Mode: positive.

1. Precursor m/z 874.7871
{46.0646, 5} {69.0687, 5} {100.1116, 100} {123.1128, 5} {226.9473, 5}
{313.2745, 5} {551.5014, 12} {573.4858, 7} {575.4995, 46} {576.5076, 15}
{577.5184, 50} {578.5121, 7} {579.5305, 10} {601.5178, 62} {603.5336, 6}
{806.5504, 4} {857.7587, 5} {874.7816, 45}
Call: Ion formula C55H104NO6+; adduct and structure open. Likely class: Glycerolipids.
Peak formulas, by exact mass: 313.2745: C19H37O3+; 551.5014: C35H67O4+; 573.4858: C37H65O4+; 575.4995: C37H67O4+; 576.5076: C37H68O4+•; 577.5184: C37H69O4+; 578.5121: C36H68NO4+; 579.5305: C37H71O4+; 601.5178: C39H69O4+; 603.5336: C39H71O4+; 857.7587: C55H101O6+ (loss of NH3); 874.7816: precursor

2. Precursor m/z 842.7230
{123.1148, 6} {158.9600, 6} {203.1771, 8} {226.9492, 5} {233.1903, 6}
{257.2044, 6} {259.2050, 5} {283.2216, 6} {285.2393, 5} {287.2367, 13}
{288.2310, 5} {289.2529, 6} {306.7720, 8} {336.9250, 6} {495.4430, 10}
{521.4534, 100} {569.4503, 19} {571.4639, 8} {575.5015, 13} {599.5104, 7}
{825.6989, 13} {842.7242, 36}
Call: Likely formula C53H92O6 ([M+NH4]+, ion C53H96NO6+). Likely class: Glycerolipids.
Peak formulas, by exact mass: 233.1903: C16H25O+; 259.2050: C18H27O+; 287.2367: C20H31O+; 288.2310: C19H30NO+; 289.2529: C20H33O+; 495.4430: C34H57NO+•; 521.4534: C33H61O4+; 575.5015: C37H67O4+; 825.6989: C53H93O6+ (loss of NH3); 842.7242: precursor

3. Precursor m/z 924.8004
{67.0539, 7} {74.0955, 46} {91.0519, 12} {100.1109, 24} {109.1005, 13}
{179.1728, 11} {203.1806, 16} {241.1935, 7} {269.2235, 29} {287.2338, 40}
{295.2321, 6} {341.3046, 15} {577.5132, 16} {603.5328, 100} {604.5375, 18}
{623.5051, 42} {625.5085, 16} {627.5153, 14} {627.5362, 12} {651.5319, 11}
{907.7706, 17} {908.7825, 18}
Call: Ion formula C59H106NO6+; adduct and structure open. Likely class: Glycerolipids.
Peak formulas, by exact mass: 67.0539: C5H7+; 109.1005: C8H13+; 241.1935: C18H25+; 341.3046: C21H41O3+; 603.5328: C39H71O4+; 623.5051: C41H67O4+; 627.5362: C41H71O4+; 651.5319: C43H71O4+; 907.7706: C59H103O6+ (loss of NH3); 908.7825: C59H104O6+•

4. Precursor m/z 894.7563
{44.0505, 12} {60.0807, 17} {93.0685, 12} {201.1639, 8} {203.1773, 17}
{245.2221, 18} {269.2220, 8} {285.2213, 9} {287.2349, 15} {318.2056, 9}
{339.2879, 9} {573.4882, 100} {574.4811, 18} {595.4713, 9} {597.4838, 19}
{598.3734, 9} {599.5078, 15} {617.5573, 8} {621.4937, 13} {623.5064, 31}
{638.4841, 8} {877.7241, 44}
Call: Ion formula C57H100NO6+; adduct and structure open. Likely class: Glycerolipids.
Peak formulas, by exact mass: 201.1639: C15H21+; 285.2213: C20H29O+; 287.2349: C20H31O+; 318.2056: C19H28NO3+; 339.2879: C21H39O3+; 573.4882: C37H65O4+; 574.4811: C36H64NO4+; 595.4713: C39H63O4+; 597.4838: C39H65O4+; 621.4937: C37H67NO6+•; 877.7241: C57H97O6+ (loss of NH3)

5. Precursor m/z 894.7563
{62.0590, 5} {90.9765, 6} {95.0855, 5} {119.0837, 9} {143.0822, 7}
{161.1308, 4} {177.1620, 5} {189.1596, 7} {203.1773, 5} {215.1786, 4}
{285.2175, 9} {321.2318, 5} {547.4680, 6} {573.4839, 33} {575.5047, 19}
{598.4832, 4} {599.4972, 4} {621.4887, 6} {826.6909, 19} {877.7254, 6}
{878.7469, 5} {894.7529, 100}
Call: Ion formula C57H100NO6+; adduct and structure open. Likely class: Glycerolipids.
Peak formulas, by exact mass: 95.0855: C7H11+; 215.1786: C16H23+; 573.4839: C37H65O4+; 598.4832: C38H64NO4+; 621.4887: C41H65O4+; 826.6909: C52H92NO6+ (loss of C5H8); 877.7254: C57H97O6+ (loss of NH3); 894.7529: precursor

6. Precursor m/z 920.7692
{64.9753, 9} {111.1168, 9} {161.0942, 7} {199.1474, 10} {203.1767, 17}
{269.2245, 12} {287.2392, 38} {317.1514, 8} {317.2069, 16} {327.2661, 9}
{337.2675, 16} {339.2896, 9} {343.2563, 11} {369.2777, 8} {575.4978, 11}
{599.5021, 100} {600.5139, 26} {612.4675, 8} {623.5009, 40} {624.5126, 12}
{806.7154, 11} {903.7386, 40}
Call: Ion formula C59H102NO6+; adduct and structure open. Likely class: Glycerolipids.
Peak formulas, by exact mass: 111.1168: C8H15+; 199.1474: C15H19+; 269.2245: C20H29+; 317.1514: C22H21O2+; 327.2661: C23H35O+; 339.2896: C21H39O3+; 369.2777: C25H37O2+; 599.5021: C39H67O4+; 600.5139: C42H66NO+; 623.5009: C41H67O4+; 624.5126: C41H68O4+•; 806.7154: C57H92NO+; 903.7386: C59H99O6+ (loss of NH3)

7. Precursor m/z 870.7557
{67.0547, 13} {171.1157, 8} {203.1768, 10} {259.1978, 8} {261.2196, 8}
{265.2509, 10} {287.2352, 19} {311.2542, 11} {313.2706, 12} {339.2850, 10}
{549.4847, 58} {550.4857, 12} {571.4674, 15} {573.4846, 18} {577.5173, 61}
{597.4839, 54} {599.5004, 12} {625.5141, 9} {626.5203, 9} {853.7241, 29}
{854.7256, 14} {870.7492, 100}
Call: Ion formula C55H100NO6+; adduct and structure open. Likely class: Glycerolipids.
Peak formulas, by exact mass: 67.0547: C5H7+; 171.1157: C13H15+; 261.2196: C18H29O+; 265.2509: C18H33O+; 287.2352: C20H31O+; 549.4847: C35H65O4+; 573.4846: C37H65O4+; 577.5173: C37H69O4+; 597.4839: C39H65O4+; 599.5004: C39H67O4+; 853.7241: C55H97O6+ (loss of NH3); 870.7492: precursor

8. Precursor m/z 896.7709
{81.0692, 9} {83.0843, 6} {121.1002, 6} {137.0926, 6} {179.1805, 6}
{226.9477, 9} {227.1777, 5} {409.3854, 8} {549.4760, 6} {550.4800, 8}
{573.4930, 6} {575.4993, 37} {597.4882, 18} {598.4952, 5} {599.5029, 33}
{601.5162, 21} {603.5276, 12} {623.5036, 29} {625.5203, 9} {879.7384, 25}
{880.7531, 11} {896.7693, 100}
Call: Ion formula C57H102NO6+; adduct and structure open. Likely class: Glycerolipids.
Peak formulas, by exact mass: 81.0692: C6H9+; 121.1002: C9H13+; 549.4760: C34H63NO4+•; 550.4800: C34H64NO4+; 575.4993: C37H67O4+; 597.4882: C39H65O4+; 598.4952: C39H66O4+•; 599.5029: C39H67O4+; 601.5162: C39H69O4+; 623.5036: C41H67O4+; 625.5203: C41H69O4+; 879.7384: C57H99O6+ (loss of NH3); 880.7531: C57H100O6+•; 896.7693: precursor

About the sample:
Species: Homo sapiens
Acquired on: 6545 Q-TOF LC/MS
Data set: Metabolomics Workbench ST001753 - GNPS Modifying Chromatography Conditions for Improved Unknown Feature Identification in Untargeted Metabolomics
Tags: GNPS
